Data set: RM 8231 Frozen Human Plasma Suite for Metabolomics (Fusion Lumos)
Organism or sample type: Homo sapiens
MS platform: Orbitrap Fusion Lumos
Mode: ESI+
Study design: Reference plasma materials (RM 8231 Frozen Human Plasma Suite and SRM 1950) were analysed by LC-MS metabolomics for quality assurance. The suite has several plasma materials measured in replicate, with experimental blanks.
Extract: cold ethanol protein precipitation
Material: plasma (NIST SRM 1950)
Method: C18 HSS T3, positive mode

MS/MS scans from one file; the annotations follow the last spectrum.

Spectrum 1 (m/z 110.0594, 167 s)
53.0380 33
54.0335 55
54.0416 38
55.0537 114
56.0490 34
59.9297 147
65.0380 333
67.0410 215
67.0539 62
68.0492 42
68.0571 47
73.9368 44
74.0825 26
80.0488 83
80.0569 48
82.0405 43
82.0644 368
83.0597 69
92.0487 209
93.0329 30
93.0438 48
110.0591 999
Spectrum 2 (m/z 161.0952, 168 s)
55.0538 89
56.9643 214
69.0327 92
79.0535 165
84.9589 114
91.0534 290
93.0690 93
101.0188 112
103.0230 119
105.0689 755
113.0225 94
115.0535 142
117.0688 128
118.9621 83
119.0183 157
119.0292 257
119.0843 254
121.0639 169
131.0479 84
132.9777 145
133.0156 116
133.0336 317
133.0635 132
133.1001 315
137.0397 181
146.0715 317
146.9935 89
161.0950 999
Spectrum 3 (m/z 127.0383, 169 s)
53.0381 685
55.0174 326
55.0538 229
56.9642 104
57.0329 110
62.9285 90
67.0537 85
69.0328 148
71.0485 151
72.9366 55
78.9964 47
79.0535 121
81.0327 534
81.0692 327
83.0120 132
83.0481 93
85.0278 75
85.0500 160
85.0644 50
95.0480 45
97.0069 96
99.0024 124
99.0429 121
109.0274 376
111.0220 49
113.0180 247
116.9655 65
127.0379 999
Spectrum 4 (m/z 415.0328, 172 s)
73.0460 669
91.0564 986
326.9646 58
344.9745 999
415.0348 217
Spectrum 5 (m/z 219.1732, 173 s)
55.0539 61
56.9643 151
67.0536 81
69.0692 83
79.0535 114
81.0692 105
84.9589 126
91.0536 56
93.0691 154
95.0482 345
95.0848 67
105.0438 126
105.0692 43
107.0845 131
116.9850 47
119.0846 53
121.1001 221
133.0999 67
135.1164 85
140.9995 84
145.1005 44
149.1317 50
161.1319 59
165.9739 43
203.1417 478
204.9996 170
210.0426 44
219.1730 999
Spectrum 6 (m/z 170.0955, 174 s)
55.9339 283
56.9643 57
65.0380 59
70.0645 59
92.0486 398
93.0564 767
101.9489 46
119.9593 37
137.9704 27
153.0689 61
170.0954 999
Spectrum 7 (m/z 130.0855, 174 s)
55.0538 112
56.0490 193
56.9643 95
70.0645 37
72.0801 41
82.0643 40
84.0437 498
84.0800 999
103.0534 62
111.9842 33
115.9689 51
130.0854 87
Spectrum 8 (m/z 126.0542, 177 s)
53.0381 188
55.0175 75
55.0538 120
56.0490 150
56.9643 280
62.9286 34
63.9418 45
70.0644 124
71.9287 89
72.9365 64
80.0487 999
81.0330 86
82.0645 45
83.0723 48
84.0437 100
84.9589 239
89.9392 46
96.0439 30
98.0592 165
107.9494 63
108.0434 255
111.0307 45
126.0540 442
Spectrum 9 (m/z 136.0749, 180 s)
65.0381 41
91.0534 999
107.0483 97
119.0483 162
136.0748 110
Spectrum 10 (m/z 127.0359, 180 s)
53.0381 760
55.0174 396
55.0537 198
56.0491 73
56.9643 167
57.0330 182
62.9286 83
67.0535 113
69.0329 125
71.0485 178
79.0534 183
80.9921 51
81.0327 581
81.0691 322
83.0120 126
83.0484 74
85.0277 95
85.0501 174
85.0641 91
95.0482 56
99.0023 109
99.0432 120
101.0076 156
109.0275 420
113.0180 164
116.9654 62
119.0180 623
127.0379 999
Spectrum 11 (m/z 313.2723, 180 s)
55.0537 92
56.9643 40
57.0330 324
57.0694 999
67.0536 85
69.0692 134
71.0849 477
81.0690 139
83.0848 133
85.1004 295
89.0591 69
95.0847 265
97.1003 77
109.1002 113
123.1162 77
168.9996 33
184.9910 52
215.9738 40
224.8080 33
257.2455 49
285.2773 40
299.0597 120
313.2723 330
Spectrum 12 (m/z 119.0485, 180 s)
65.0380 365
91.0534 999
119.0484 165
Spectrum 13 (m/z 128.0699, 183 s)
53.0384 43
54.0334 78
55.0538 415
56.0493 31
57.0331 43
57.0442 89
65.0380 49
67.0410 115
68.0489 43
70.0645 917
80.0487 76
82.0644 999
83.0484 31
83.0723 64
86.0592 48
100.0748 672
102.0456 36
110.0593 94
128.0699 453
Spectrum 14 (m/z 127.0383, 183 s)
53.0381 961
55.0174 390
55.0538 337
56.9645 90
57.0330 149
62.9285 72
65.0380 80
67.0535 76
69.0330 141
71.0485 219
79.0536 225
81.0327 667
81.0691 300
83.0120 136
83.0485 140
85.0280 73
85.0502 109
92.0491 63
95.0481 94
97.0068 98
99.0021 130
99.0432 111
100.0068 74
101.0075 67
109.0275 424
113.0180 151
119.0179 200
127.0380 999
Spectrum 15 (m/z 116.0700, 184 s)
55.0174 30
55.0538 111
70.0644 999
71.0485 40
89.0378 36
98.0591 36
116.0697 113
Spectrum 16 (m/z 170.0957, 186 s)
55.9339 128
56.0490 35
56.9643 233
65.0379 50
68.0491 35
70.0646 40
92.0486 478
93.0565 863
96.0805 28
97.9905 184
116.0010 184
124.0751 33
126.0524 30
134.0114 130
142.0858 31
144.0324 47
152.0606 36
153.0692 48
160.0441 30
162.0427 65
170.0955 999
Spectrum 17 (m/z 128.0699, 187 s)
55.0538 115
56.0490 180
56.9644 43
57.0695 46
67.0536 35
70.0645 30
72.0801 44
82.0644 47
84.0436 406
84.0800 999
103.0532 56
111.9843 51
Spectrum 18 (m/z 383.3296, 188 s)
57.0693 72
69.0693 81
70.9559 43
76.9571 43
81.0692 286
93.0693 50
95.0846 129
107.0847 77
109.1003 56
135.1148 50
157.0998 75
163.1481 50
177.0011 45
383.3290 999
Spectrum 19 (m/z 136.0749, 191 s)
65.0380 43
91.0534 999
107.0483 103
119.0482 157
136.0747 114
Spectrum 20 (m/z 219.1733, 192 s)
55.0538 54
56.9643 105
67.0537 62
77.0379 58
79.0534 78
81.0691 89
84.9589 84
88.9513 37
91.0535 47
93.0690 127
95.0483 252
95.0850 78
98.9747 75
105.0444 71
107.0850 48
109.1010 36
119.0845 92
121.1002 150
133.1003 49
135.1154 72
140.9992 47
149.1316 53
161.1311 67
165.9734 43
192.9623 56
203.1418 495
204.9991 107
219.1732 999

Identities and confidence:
1 (110.0594): The ion is C6H8NO+.
2 (161.0952): Assigned ions: 133.1001 C10H13+, 105.0689 C8H9+, 91.0534 C7H7+. The ion is C11H13O+.
3 (127.0383): The ion is C6H7O3+.
4 (415.0328): No annotation.
5 (219.1732): Fragment formulas: 203.1417 C14H19O+, 121.1001 C9H13+, 95.0482 C6H7O+. The ion is C15H23O+.
Ranked candidates for C15H24O2 [M+H-H2O]+: 3,5-Di-tert-butyl-4-hydroxybenzyl alcohol, CC(C)(C)c1cc(CO)cc(C(C)(C)C)c1O 28% | something else 72%
6 (170.0955): Assigned ions: 153.0689 C12H9+, 92.0486 C6H6N+. The ion is C12H12N+. Class: Benzene and substituted derivatives.
7 (130.0855): Assigned ions: 84.0800 C5H10N+, 84.0437 C4H6NO+, 72.0801 C4H10N+, 56.0490 C3H6N+, 55.0538 C4H7+. The ion is C6H12NO2+.
8 (126.0542): C6H8NO2+; most likely C6H7NO2 as [M+H]+. No structure assigned.
9 (136.0749): The ion is C8H10NO+. Possibly formed in the source.
10 (127.0359): The ion is C6H7O3+.
11 (313.2723): [M+H-H2O]+ of MG 16:0, C19H38O4.
12 (119.0485): Main product ions: 91.0534 C7H7+, 65.0380 C5H5+. The ion is C8H7O+.
Ranked candidates: Phenylacetic acid, O=C(O)Cc1ccccc1 as [M+H-H2O]+ 30% | Benzofuran, c1ccc2occc2c1 as [M+H]+ 9% | something else 61%
13 (128.0699): Fragments: 100.0748 C5H10NO+, 82.0644 C5H8N+, 70.0645 C4H8N+, 55.0538 C4H7+. The ion is C6H10NO2+.
14 (127.0383): Fragment formulas: 109.0275 C6H5O2+, 81.0327 C5H5O+, 53.0381 C4H5+. The ion is C6H7O3+.
15 (116.0700): Fragments: 71.0485 C4H7O+, 70.0644 C4H8N+, 55.0538 C4H7+. C5H10NO2+; most likely C5H9NO2 as [M+H]+. No structure assigned.
Ranked candidates for C5H9NO2 [M+H]+: Proline, O=C(O)C1CCCN1 48% | 4-iminopentanoic acid, CC(=N)CCC(=O)O 6% | something else 46%
16 (170.0957): The ion is C12H12N+.
17 (128.0699): Main product ions: 84.0800 C5H10N+, 84.0436 C4H6NO+, 82.0644 C5H8N+, 57.0695 C4H9+, 56.0490 C3H6N+, 55.0538 C4H7+. The ion is C6H10NO2+.
18 (383.3296): The ion is C27H43O+. Class: Steroids and steroid derivatives.
Ranked candidates for C27H42O [M+H]+: CC(C)CCCC(C)C1CCC2C3CCC4=CC(=O)C=CC4(C)C3CCC12C 15% | 3,5-cholestadien-7-one, CC(C)CCCC(C)C1CCC2C3C(=O)C=C4C=CCCC4(C)C3CCC12C 11% | something else 74%
19 (136.0749): The ion is C8H10NO+. Possibly formed in the source.
20 (219.1733): Fragments: 203.1418 C14H19O+, 121.1002 C9H13+, 95.0483 C6H7O+. The ion is C15H23O+.
Ranked candidates: 3,5-Di-tert-butyl-4-hydroxybenzyl alcohol, CC(C)(C)c1cc(CO)cc(C(C)(C)C)c1O as [M+H-H2O]+ 19% | Muurolladie-3-One, CC1=CC2C(CC1=O)C(C)=CCC2C(C)C as [M+H]+ 4% | something else 77%
